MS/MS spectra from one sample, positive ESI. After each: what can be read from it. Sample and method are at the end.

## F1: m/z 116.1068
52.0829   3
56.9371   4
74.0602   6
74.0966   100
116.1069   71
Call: Ion formula C6H14NO+; adduct and structure open. (p = 1.00). RT 11.5 min.
Peak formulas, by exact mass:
- 74.0602 C3H8NO+ loss of C3H6
- 74.0966 C4H12N+ loss of C2H2O
- 116.1069 C6H14NO+ (precursor)

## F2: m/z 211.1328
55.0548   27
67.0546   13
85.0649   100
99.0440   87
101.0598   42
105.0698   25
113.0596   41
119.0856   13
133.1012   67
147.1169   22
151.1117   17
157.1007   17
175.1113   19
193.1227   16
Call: Ion formula C12H19O3+; adduct and structure open. (p = 1.00). RT 9.5 min.
Peak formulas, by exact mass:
- 55.0548 C4H7+
- 67.0546 C5H7+
- 85.0649 C5H9O+
- 99.0440 C5H7O2+
- 101.0598 C5H9O2+
- 105.0698 C8H9+
- 113.0596 C6H9O2+ loss of C6H10O
- 119.0856 C9H11+ loss of C3H8O3
- 133.1012 C10H13+ loss of C2H6O3
- 147.1169 C11H15+ loss of CH2O2 + H2O
- 151.1117 C10H15O+ loss of C2H4O2
- 157.1007 C12H13+ loss of 3 H2O
- 175.1113 C12H15O+ loss of 2 H2O
- 193.1227 C12H17O2+ loss of H2O

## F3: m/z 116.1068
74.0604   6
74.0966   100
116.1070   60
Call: Ion formula C6H14NO+; adduct and structure open. Class: Carboxylic acids and derivatives. (p = 1.00). RT 11.1 min.
Peak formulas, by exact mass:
- 74.0604 C3H8NO+ loss of C3H6
- 74.0966 C4H12N+ loss of C2H2O
- 116.1070 C6H14NO+ (precursor)

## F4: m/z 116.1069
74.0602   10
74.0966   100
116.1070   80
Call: Ion formula C6H14NO+; adduct and structure open. Class: Carboxylic acids and derivatives. (p = 1.00). RT 10.7 min.
Peak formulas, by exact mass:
- 74.0602 C3H8NO+ loss of C3H6
- 74.0966 C4H12N+ loss of C2H2O
- 116.1070 C6H14NO+ (precursor)

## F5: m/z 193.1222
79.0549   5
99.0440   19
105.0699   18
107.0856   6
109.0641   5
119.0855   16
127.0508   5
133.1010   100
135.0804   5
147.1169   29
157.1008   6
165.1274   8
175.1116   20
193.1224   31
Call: Ion formula C12H17O2+; adduct and structure open. (p = 1.00). RT 9.5 min.
Peak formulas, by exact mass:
- 79.0549 C6H7+
- 99.0440 C5H7O2+ loss of C7H10
- 105.0699 C8H9+ loss of C4H8O2
- 107.0856 C8H11+ loss of C4H6O2
- 109.0641 C7H9O+ loss of C5H8O
- 119.0855 C9H11+ loss of C3H6O2
- 133.1010 C10H13+ loss of C2H4O2
- 135.0804 C9H11O+ loss of C3H6O
- 147.1169 C11H15+ loss of CH2O2
- 157.1008 C12H13+ loss of 2 H2O
- 165.1274 C11H17O+ loss of CO
- 175.1116 C12H15O+ loss of H2O
- 193.1224 C12H17O2+ (precursor)

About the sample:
Source given for the study: environmental samples
Acquired on: Q Exactive
Preparation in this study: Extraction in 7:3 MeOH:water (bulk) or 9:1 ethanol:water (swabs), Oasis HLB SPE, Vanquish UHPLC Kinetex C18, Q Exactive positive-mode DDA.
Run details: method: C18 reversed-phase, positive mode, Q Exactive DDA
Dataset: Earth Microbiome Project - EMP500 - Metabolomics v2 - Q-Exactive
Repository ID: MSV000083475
